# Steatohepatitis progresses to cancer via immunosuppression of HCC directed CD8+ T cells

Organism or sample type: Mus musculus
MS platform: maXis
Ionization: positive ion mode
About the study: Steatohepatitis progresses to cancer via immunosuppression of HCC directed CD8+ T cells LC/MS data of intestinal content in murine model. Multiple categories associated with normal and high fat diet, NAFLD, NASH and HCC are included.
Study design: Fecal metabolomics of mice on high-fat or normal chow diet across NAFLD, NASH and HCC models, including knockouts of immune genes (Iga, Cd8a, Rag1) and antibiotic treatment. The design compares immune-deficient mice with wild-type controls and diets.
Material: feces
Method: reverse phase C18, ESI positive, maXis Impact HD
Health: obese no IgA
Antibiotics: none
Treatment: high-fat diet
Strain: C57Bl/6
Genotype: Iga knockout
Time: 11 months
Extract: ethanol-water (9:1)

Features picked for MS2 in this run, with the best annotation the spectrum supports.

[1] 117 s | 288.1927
84.0771:61 86.0950:143 116.0710:139[C5H10NO2+] 120.0813:120[C8H10N+] 127.0851:97 129.1013:97[C6H13N2O+] 134.0609:102[C8H8NO+] 143.1171:673[C7H15N2O+] 144.1214:68 147.1136:82[C6H15N2O2+] 155.0859:76[C12H11+] 159.0758:91[C6H11N2O3+] 171.1130:999[C8H15N2O2+] 172.1163:64 173.0933:66[C7H13N2O3+] 175.1189:118 201.1275:71 215.1407:88 271.1634:92 272.1054:168 286.1737:79 288.1956:422
Identity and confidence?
Likely formula C13H25N3O4 ([M+H]+, ion C13H26N3O4+).
Ranked candidates for C13H25N3O4 [M+H]+: 0.06 Gly-Leu-Val, CC(C)CC(NC(=O)CN)C(=O)NC(C(=O)O)C(C)C | 0.04 Gly-Ile-Val, CCC(C)C(NC(=O)CN)C(=O)NC(C(=O)O)C(C)C | 0.90 other

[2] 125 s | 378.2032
86.0934:108 104.0513:158 110.0692:114 116.0704:616[C5H10NO2+] 117.0695:80[C9H9+] 120.0807:196[C8H10N+] 129.0998:88 136.0752:999[C8H10NO+] 137.0793:94 217.1350:97[C13H17N2O+] 218.1247:80 229.1164:87 235.1439:417[C13H19N2O2+] 246.1160:144[C17H14N2+•] 247.1143:114 249.1261:113 262.1214:224[C18H16NO+] 263.1398:842[C14H19N2O3+] 264.1502:93[C17H18N3+] 279.1375:156[C17H17N3O+•] 376.2137:89 378.2051:595[C19H28N3O5+ precursor]
Annotation?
Likely formula C19H27N3O5 ([M+H]+, ion C19H28N3O5+). Likely class: Carboxylic acids and derivatives.
Ranked candidates for C19H27N3O5 [M+H]+: 0.13 Val-Tyr-Pro, CC(C)C(N)C(=O)NC(Cc1ccc(O)cc1)C(=O)N1CCCC1C(=O)O | 0.04 Tyr-Val-Pro, CC(C)C(NC(=O)C(N)Cc1ccc(O)cc1)C(=O)N1CCCC1C(=O)O | 0.83 other

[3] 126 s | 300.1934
84.0779:40 86.0950:320 110.0708:59[C5H8N3+] 116.0703:999[C5H10NO2+] 117.0714:65 118.0832:37 120.0808:64[C8H10N+] 129.1042:51 130.0488:37 147.1138:80[C6H15N2O2+] 157.1326:388[C8H17N2O+] 169.1007:62[C13H13+] 177.1044:60 185.1292:233[C9H17N2O2+] 186.1337:41 199.1854:46 270.1924:67 283.1760:49 298.1339:44 298.1782:86 298.6740:38 300.1924:295[C14H26N3O4+ precursor]
Which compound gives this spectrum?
Likely formula C14H25N3O4 ([M+H]+, ion C14H26N3O4+).
Ranked candidates for C14H25N3O4 [M+H]+: 0.06 Leu-Ala-Pro, CC(C)CC(N)C(=O)NC(C)C(=O)N1CCCC1C(=O)O | 0.04 Ala-Ile-Pro, CCC(C)C(NC(=O)C(C)N)C(=O)N1CCCC1C(=O)O | 0.03 Ile-Ala-Pro, CCC(C)C(N)C(=O)NC(C)C(=O)N1CCCC1C(=O)O | 0.87 other

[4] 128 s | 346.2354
86.0948:661 116.0698:241[C5H10NO2+] 136.0763:108[C8H10NO+] 144.1028:80[C7H14NO2+] 157.0997:116 171.1500:103[C9H19N2O+] 173.1255:96 175.1147:98 189.1282:106[C13H17O+] 199.1808:778[C11H23N2O+] 200.1410:166 201.1350:91 203.1182:89 215.1390:184[C10H19N2O3+] 227.1760:999[C12H23N2O2+] 228.1811:189 229.1367:143 231.1173:90 244.1684:82 328.2280:157 344.1879:125 346.2353:289[C16H32N3O5+ precursor]
What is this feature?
Likely formula C16H31N3O5 ([M+H]+, ion C16H32N3O5+).

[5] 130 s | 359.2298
86.0948:486 116.0702:390[C5H10NO2+] 118.0852:621 129.0653:212[C5H9N2O2+] 132.1016:348[C6H14NO2+] 155.1174:122[C8H15N2O+] 182.1294:251[C9H16N3O+] 183.1142:274 197.1294:454[C10H17N2O2+] 199.1848:190 200.1397:363[C9H18N3O2+] 214.1553:173[C10H20N3O2+] 215.1399:999[C10H19N2O3+] 227.1761:147[C12H23N2O2+] 228.1370:268 231.1692:142[C11H23N2O3+] 242.1486:267[C11H20N3O3+] 243.1335:468[C11H19N2O4+] 341.2189:450[C16H29N4O4+] 342.2023:387[C16H28N3O5+] 357.2170:389 359.2292:758[C16H31N4O5+ precursor]
Annotation?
Likely formula C16H30N4O5 ([M+H]+, ion C16H31N4O5+).

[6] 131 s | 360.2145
86.0951:573 116.0698:401[C5H10NO2+] 118.0857:669[C5H12NO2+] 120.0814:139[C8H10N+] 129.0657:137[C5H9N2O2+] 132.1013:369[C6H14NO2+] 182.1297:176[C9H16N3O+] 183.1135:110[C9H15N2O2+] 197.1295:615[C10H17N2O2+] 200.1400:210[C9H18N3O2+] 215.1403:999[C10H19N2O3+] 216.1438:93 225.1221:251[C11H17N2O3+] 228.1335:230[C10H18N3O3+] 243.1344:863[C11H19N2O4+] 286.1441:95 324.1906:105[C16H26N3O4+] 341.2178:227 342.2066:421 343.2113:116 358.1935:321 360.2136:488[C16H30N3O6+ precursor]
Annotation?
Likely formula C16H29N3O6 ([M+H]+, ion C16H30N3O6+).
Ranked candidates for C16H29N3O6 [M+H]+: 0.07 Glu-Leu-Val, CC(C)CC(NC(=O)C(N)CCC(=O)O)C(=O)NC(C(=O)O)C(C)C | 0.06 Glu-Ile-Val, CCC(C)C(NC(=O)C(N)CCC(=O)O)C(=O)NC(C(=O)O)C(C)C | 0.87 other

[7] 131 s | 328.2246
86.0943:227 110.0661:74 116.0698:999[C5H10NO2+] 120.0805:371[C8H10N+] 136.0765:143[C8H10NO+] 156.0804:122[C11H10N+] 185.1647:462[C10H21N2O+] 186.1721:90 187.1268:94 187.1428:69 196.1337:295[C11H18NO2+] 211.1443:119[C11H19N2O2+] 212.1551:77 213.1601:903[C11H21N2O2+] 215.1367:117 229.1555:137[C11H21N2O3+] 248.1837:118 262.1539:79[C14H20N3O2+] 280.1685:385 281.1677:146 326.1722:894 328.2252:819[C16H30N3O4+ precursor]
Best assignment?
Likely formula C16H29N3O4 ([M+H]+, ion C16H30N3O4+).
Ranked candidates for C16H29N3O4 [M+H]+: 0.06 Leu-Val-Pro, CC(C)CC(N)C(=O)NC(C(=O)N1CCCC1C(=O)O)C(C)C | 0.06 Ile-Val-Pro, CCC(C)C(N)C(=O)NC(C(=O)N1CCCC1C(=O)O)C(C)C | 0.88 other

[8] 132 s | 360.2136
83.0594:190[C4H7N2+] 84.0789:166 86.0950:739 116.0694:243 118.0854:922[C5H12NO2+] 129.1015:182[C6H13N2O+] 132.1008:999[C6H14NO2+] 182.1301:175 183.1133:746[C9H15N2O2+] 196.1467:203 197.1299:537[C10H17N2O2+] 200.1365:292 201.1245:203[C9H17N2O3+] 215.1407:883[C13H17N3+•] 228.1348:431[C10H18N3O3+] 229.1182:317[C10H17N2O4+] 231.1699:233[C11H23N2O3+] 243.1358:890[C14H17N3O+•] 341.2190:423 342.2049:776 358.1917:582 360.2123:799[C16H30N3O6+ precursor]
What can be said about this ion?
Likely formula C16H29N3O6 ([M+H]+, ion C16H30N3O6+).
Ranked candidates for C16H29N3O6 [M+H]+: 0.07 Glu-Leu-Val, CC(C)CC(NC(=O)C(N)CCC(=O)O)C(=O)NC(C(=O)O)C(C)C | 0.06 Glu-Ile-Val, CCC(C)C(NC(=O)C(N)CCC(=O)O)C(=O)NC(C(=O)O)C(C)C | 0.87 other

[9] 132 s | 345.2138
86.0945:779 116.0696:470 120.0660:128[C4H10NO3+] 132.1007:127 141.1014:162[C7H13N2O+] 155.1190:106[C8H15N2O+] 186.1247:659[C8H16N3O2+] 199.1811:425[C11H23N2O+] 200.1389:306[C9H18N3O2+] 201.1239:168[C9H17N2O3+] 213.1241:117[C10H17N2O3+] 214.1196:823[C9H16N3O3+] 215.1226:108 215.1402:103[C10H19N2O3+] 227.1760:999[C12H23N2O2+] 228.1353:332[C10H18N3O3+] 228.1775:170 229.1165:101 233.1531:178[C13H19N3O+•] 327.1969:169 328.2227:209 345.2119:475[C15H29N4O5+ precursor]
Best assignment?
Likely formula C15H28N4O5 ([M+H]+, ion C15H29N4O5+).
Ranked candidates for C15H28N4O5 [M+H]+: 0.07 Asn-Val-Ile, CCC(C)C(NC(=O)C(NC(=O)C(N)CC(N)=O)C(C)C)C(=O)O | 0.05 Asn-Val-Leu, CC(C)CC(NC(=O)C(NC(=O)C(N)CC(N)=O)C(C)C)C(=O)O | 0.03 Asn-Ile-Val, CCC(C)C(NC(=O)C(N)CC(N)=O)C(=O)NC(C(=O)O)C(C)C | 0.85 other

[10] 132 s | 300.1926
86.0945:717 110.0686:79 116.0704:757[C5H10NO2+] 118.0890:104 120.0811:60[C8H10N+] 129.1021:99[C6H13N2O+] 143.1188:53[C7H15N2O+] 147.1140:117 157.1346:919[C8H17N2O+] 158.1345:93 185.1287:999[C9H17N2O2+] 186.1322:71 189.0829:53 199.1306:50 229.1564:49 231.1679:63 255.1444:73 258.2506:50 281.1846:49 288.1524:50 298.6757:58 300.1932:92[C14H26N3O4+ precursor]
Annotation?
Likely formula C14H25N3O4 ([M+H]+, ion C14H26N3O4+).
Ranked candidates for C14H25N3O4 [M+H]+: 0.15 Leu-Ala-Pro, CC(C)CC(N)C(=O)NC(C)C(=O)N1CCCC1C(=O)O | 0.11 Ala-Ile-Pro, CCC(C)C(NC(=O)C(C)N)C(=O)N1CCCC1C(=O)O | 0.09 Ala-Leu-Pro, CC(C)CC(NC(=O)C(C)N)C(=O)N1CCCC1C(=O)O | 0.05 Ile-Ala-Pro, CCC(C)C(N)C(=O)NC(C)C(=O)N1CCCC1C(=O)O | 0.03 CNCC(=O)NC(CC(C)C)C(=O)N1CCCC1C(=O)O (in silico) | 0.57 other

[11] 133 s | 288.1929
86.0954:408[C5H12N+] 110.0714:68[C5H8N3+] 116.0702:212[C5H10NO2+] 117.0728:90 118.0837:83 120.0801:71[C8H10N+] 129.1023:999[C6H13N2O+] 130.1026:64 132.1009:390[C6H14NO2+] 143.1180:458[C7H15N2O+] 145.1050:45 147.1150:54 157.0974:759[C7H13N2O2+] 171.1142:424 172.1182:52 209.2012:53 225.1643:73 231.1737:43 269.1357:40 270.1798:41[C13H24N3O3+] 271.1665:40[C13H23N2O4+] 288.1922:418[C13H26N3O4+ precursor]
What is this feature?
Likely formula C13H25N3O4 ([M+H]+, ion C13H26N3O4+).
Ranked candidates for C13H25N3O4 [M+H]+: 0.16 Gly-Val-Leu, CC(C)CC(NC(=O)C(NC(=O)CN)C(C)C)C(=O)O | 0.11 Gly-Leu-Val, CC(C)CC(NC(=O)CN)C(=O)NC(C(=O)O)C(C)C | 0.09 Gly-Val-Ile, CCC(C)C(NC(=O)C(NC(=O)CN)C(C)C)C(=O)O | 0.07 Gly-Ile-Val, CCC(C)C(NC(=O)CN)C(=O)NC(C(=O)O)C(C)C | 0.57 other

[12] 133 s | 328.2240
86.0950:297 116.0705:999[C5H10NO2+] 120.0812:759[C8H10N+] 121.0820:75 182.0830:93 183.1509:156 184.1575:82 185.1655:374[C10H21N2O+] 186.1671:57 187.1434:62[C9H19N2O2+] 196.1362:106 201.1267:47[C14H17O+] 211.1445:317[C11H19N2O2+] 212.1484:91 213.1611:548[C11H21N2O2+] 215.1411:74 229.1506:67 280.1662:386[C14H22N3O3+] 281.1676:145 326.1762:459 326.2033:246 328.2249:425[C16H30N3O4+ precursor]
Best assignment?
Likely formula C16H29N3O4 ([M+H]+, ion C16H30N3O4+).
Ranked candidates for C16H29N3O4 [M+H]+: 0.06 Leu-Val-Pro, CC(C)CC(N)C(=O)NC(C(=O)N1CCCC1C(=O)O)C(C)C | 0.06 Ile-Val-Pro, CCC(C)C(N)C(=O)NC(C(=O)N1CCCC1C(=O)O)C(C)C | 0.88 other

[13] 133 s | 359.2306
86.0946:467 116.0697:316 117.0389:190 118.0864:531[C5H12NO2+] 129.1021:248[C6H13N2O+] 132.1012:773[C6H14NO2+] 182.1292:276[C9H16N3O+] 183.1148:674 196.1447:340[C10H18N3O+] 197.1294:401[C10H17N2O2+] 200.1435:244[C14H18N+] 201.1245:585[C9H17N2O3+] 214.1555:307[C10H20N3O2+] 215.1382:417[C10H19N2O3+] 228.1316:236 229.1197:524[C10H17N2O4+] 242.1514:436 243.1366:288[C14H17N3O+•] 341.2206:651[C16H29N4O4+] 342.2075:497 357.1575:192 359.2305:999[C16H31N4O5+ precursor]
What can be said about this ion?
Likely formula C16H30N4O5 ([M+H]+, ion C16H31N4O5+).

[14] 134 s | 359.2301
83.0580:177 86.0958:836[C5H12N+] 101.0706:222[C4H9N2O+] 116.0684:166 118.0855:999[C5H12NO2+] 129.0998:172 132.1007:741 169.1338:372[C9H17N2O+] 183.1157:579[C14H15+] 196.1459:325 197.1295:419[C10H17N2O2+] 201.1235:485[C9H17N2O3+] 214.1574:589 215.1385:187[C10H19N2O3+] 224.1386:160[C11H18N3O2+] 229.1189:468[C10H17N2O4+] 242.1520:515 341.2194:506[C16H29N4O4+] 342.2050:643 357.1570:159 357.2102:402 359.2298:955[C16H31N4O5+ precursor]
What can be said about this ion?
Likely formula C16H30N4O5 ([M+H]+, ion C16H31N4O5+).

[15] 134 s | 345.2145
86.0954:672[C5H12N+] 116.0701:281[C5H10NO2+] 118.0862:172[C5H12NO2+] 129.1016:139[C6H13N2O+] 132.1026:119[C6H14NO2+] 141.1016:218[C7H13N2O+] 155.1189:137[C8H15N2O+] 169.0976:121[C8H13N2O2+] 183.1121:256[C9H15N2O2+] 186.1251:541 199.1801:144[C11H23N2O+] 200.1402:999[C9H18N3O2+] 201.1249:959[C12H15N3+•] 214.1202:616 215.1027:238[C9H15N2O4+] 227.1763:193[C12H23N2O2+] 228.1356:830 229.1200:626[C13H15N3O+•] 231.1716:165[C11H23N2O3+] 327.2012:207[C15H27N4O4+] 328.1908:136 345.2138:583[C15H29N4O5+ precursor]
Which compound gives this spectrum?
Likely formula C15H28N4O5 ([M+H]+, ion C15H29N4O5+).

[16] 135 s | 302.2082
84.0806:97[C5H10N+] 86.0945:510 110.0693:93 116.0690:305 118.0870:86[C5H12NO2+] 132.1020:261[C6H14NO2+] 143.1170:797[C7H15N2O+] 144.1217:88 155.0807:70[C7H11N2O2+] 157.1339:377[C8H17N2O+] 171.1129:999[C8H15N2O2+] 172.1166:139 185.1024:57 185.1297:437[C9H17N2O2+] 186.1313:65 189.1261:78 201.1199:64 213.1250:60 272.1716:58 300.1941:74 300.6891:82 302.2075:346[C14H28N3O4+ precursor]
What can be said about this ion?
Likely formula C14H27N3O4 ([M+H]+, ion C14H28N3O4+).
Ranked candidates for C14H27N3O4 [M+H]+: 0.16 Ala-Leu-Val, CC(C)CC(NC(=O)C(C)N)C(=O)NC(C(=O)O)C(C)C | 0.09 Ala-Ile-Val, CCC(C)C(NC(=O)C(C)N)C(=O)NC(C(=O)O)C(C)C | 0.03 Ala-Val-Leu, CC(C)CC(NC(=O)C(NC(=O)C(C)N)C(C)C)C(=O)O | 0.72 other

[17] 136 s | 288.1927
86.0941:717 116.0678:135 118.0851:245 129.1023:356[C6H13N2O+] 130.1017:65 132.0994:216 136.0742:42 143.1173:999[C7H15N2O+] 144.1148:48 147.1125:89[C6H15N2O2+] 157.0977:482[C7H13N2O2+] 158.0960:52[C11H12N+] 171.1125:933[C8H15N2O2+] 172.1155:119 175.1079:136[C7H15N2O3+] 189.1227:128[C8H17N2O3+] 201.1266:41 225.1552:50 231.1749:97 270.1788:54 271.1687:70 288.1932:796[C13H26N3O4+ precursor]
What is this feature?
Likely formula C13H25N3O4 ([M+H]+, ion C13H26N3O4+).
Ranked candidates for C13H25N3O4 [M+H]+: 0.17 Gly-Ile-Val, CCC(C)C(NC(=O)CN)C(=O)NC(C(=O)O)C(C)C | 0.09 Gly-Leu-Val, CC(C)CC(NC(=O)CN)C(=O)NC(C(=O)O)C(C)C | 0.03 Gly-Val-Ile, CCC(C)C(NC(=O)C(NC(=O)CN)C(C)C)C(=O)O | 0.71 other

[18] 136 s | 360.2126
86.0944:592 116.0697:259[C5H10NO2+] 118.0859:865[C5H12NO2+] 132.1022:220[C6H14NO2+] 169.1328:191[C9H17N2O+] 183.1148:333 197.1281:507[C10H17N2O2+] 201.1244:215[C9H17N2O3+] 215.1382:999[C10H19N2O3+] 216.1416:160 225.1265:171[C14H15N3+•] 228.1341:212[C10H18N3O3+] 229.1185:309[C10H17N2O4+] 231.1736:167[C14H21N3+•] 242.1520:545 243.1334:765[C11H19N2O4+] 245.1299:153[C14H17N2O2+] 281.2228:403 342.2025:642[C16H28N3O5+] 343.2010:143 358.1873:220 360.2112:725[C16H30N3O6+ precursor]
What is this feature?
Likely formula C16H29N3O6 ([M+H]+, ion C16H30N3O6+).
Ranked candidates for C16H29N3O6 [M+H]+: 0.07 Glu-Leu-Val, CC(C)CC(NC(=O)C(N)CCC(=O)O)C(=O)NC(C(=O)O)C(C)C | 0.06 Glu-Ile-Val, CCC(C)C(NC(=O)C(N)CCC(=O)O)C(=O)NC(C(=O)O)C(C)C | 0.87 other

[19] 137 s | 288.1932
86.0945:502 87.0980:110 110.0712:69[C5H8N3+] 116.0705:57[C5H10NO2+] 118.0849:311 129.1020:999[C6H13N2O+] 130.1026:68 132.1001:360 143.1184:728[C7H15N2O+] 144.1189:130 147.1172:68[C11H15+] 157.0970:958[C7H13N2O2+] 158.0977:78 171.1130:971[C8H15N2O2+] 175.1104:74 176.1146:58 189.1241:96[C8H17N2O3+] 200.1398:58[C9H18N3O2+] 233.1199:53 269.1359:74 270.1723:66 288.1936:558[C13H26N3O4+ precursor]
Which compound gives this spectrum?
Likely formula C13H25N3O4 ([M+H]+, ion C13H26N3O4+).
Ranked candidates for C13H25N3O4 [M+H]+: 0.16 Gly-Val-Leu, CC(C)CC(NC(=O)C(NC(=O)CN)C(C)C)C(=O)O | 0.11 Gly-Leu-Val, CC(C)CC(NC(=O)CN)C(=O)NC(C(=O)O)C(C)C | 0.09 Gly-Val-Ile, CCC(C)C(NC(=O)C(NC(=O)CN)C(C)C)C(=O)O | 0.07 Gly-Ile-Val, CCC(C)C(NC(=O)CN)C(=O)NC(C(=O)O)C(C)C | 0.57 other

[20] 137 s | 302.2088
86.0948:407 110.0728:75 116.0728:79 120.0808:99[C8H10N+] 128.0715:53[C6H10NO2+] 129.1063:71 132.1019:237[C6H14NO2+] 143.1180:904[C7H15N2O+] 144.1225:117 145.0510:55 156.1008:59 157.1342:631[C8H17N2O+] 158.1323:126 171.1129:999[C8H15N2O2+] 172.1164:60 185.1297:741[C9H17N2O2+] 186.1319:72 203.1399:101[C9H19N2O3+] 231.1716:271[C11H23N2O3+] 266.1454:63 297.8153:57 302.2098:371[C14H28N3O4+ precursor]
Best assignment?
Likely formula C14H27N3O4 ([M+H]+, ion C14H28N3O4+).
Ranked candidates for C14H27N3O4 [M+H]+: 0.17 Ala-Leu-Val, CC(C)CC(NC(=O)C(C)N)C(=O)NC(C(=O)O)C(C)C | 0.09 Ala-Ile-Val, CCC(C)C(NC(=O)C(C)N)C(=O)NC(C(=O)O)C(C)C | 0.03 Ala-Val-Leu, CC(C)CC(NC(=O)C(NC(=O)C(C)N)C(C)C)C(=O)O | 0.71 other

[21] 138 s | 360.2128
86.0947:484 116.0708:349[C5H10NO2+] 118.0872:353[C5H12NO2+] 131.1176:86[C6H15N2O+] 147.1124:87[C6H15N2O2+] 183.1129:98[C9H15N2O2+] 197.1307:206 201.1262:81[C14H17O+] 215.1391:518[C10H19N2O3+] 217.1372:225 225.1258:201[C14H15N3+•] 228.1374:322[C15H18NO+] 229.1249:108 231.1750:120 242.1511:398 243.1336:535[C11H19N2O4+] 245.1337:144 246.1437:119[C10H20N3O4+] 342.2042:308[C16H28N3O5+] 343.1980:89 358.2053:174 360.2101:999[C16H30N3O6+ precursor]
What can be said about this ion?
Likely formula C16H29N3O6 ([M+H]+, ion C16H30N3O6+).

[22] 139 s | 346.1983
86.0951:149 116.0703:98[C5H10NO2+] 118.0857:135[C5H12NO2+] 129.1033:81[C6H13N2O+] 132.1010:134[C6H14NO2+] 187.1103:441[C11H13N3+•] 201.1247:999[C9H17N2O3+] 204.1772:263 214.1223:93[C14H16NO+] 215.1032:585[C9H15N2O4+] 216.1053:95 221.2027:120[C14H25N2+] 228.1326:93 229.1182:847[C10H17N2O4+] 230.1249:103 231.1162:80 247.1279:83[C10H19N2O5+] 267.2082:962 268.2123:181 301.1578:124 344.2177:93 346.1976:427[C15H28N3O6+ precursor]
What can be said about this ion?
Likely formula C15H27N3O6 ([M+H]+, ion C15H28N3O6+).

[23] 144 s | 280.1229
84.0788:24 86.0948:41 88.0379:33 95.0858:53[C7H11+] 113.0982:36 120.0111:743[C3H6NO2S+] 120.0797:27 121.0146:61 122.0097:23 141.0925:48 146.0602:78[C9H8NO+] 162.0247:29 174.0603:25 198.0961:23 216.1063:119[C10H18NO2S+] 217.0928:41 244.1011:272[C11H18NO3S+] 245.0915:60 262.1118:473[C11H20NO4S+] 263.0940:156[C11H19O5S+] 264.1074:38 280.1229:999[C11H22NO5S+ precursor]
What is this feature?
Likely formula C11H21NO5S ([M+H]+, ion C11H22NO5S+). Likely class: Carboxylic acids and derivatives.
Ranked candidates for C11H21NO5S [M+H]+: 0.12 CCCCCC(O)C(SCC(N)C(=O)O)C(=O)O (in silico) | 0.88 other

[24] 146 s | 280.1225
86.0946:98 88.0382:86 95.0834:49 120.0113:754[C3H6NO2S+] 120.0789:71 121.0089:43 129.1036:45 141.0898:55 146.0586:169 158.0466:43 174.0555:155 192.0657:60 199.0755:41 216.1052:139[C10H18NO2S+] 217.0900:85[C10H17O3S+] 244.1011:202[C11H18NO3S+] 245.0856:73[C11H17O4S+] 251.1069:83 262.0799:40 262.1118:364[C11H20NO4S+] 263.0966:158[C11H19O5S+] 280.1216:999[C11H22NO5S+ precursor]
Annotation?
Likely formula C11H21NO5S ([M+H]+, ion C11H22NO5S+). Likely class: Carboxylic acids and derivatives.
Ranked candidates for C11H21NO5S [M+H]+: 0.12 CCCCCC(O)C(SCC(N)C(=O)O)C(=O)O (in silico) | 0.88 other

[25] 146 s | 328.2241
86.0961:481[C5H12N+] 116.0691:65 136.0747:301[C8H10NO+] 137.0802:91 169.1331:87[C9H17N2O+] 183.1523:68 185.1646:441[C10H21N2O+] 193.1241:75 201.1322:90 211.1485:81 213.1596:896[C11H21N2O2+] 214.1665:84 215.1391:450[C10H19N2O3+] 217.1531:132 229.1537:100[C11H21N2O3+] 267.1041:70 270.1279:83 311.1615:91 312.1341:67 326.1799:95 326.2027:100 328.2232:999[C16H30N3O4+ precursor]
Best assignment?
Likely formula C16H29N3O4 ([M+H]+, ion C16H30N3O4+).
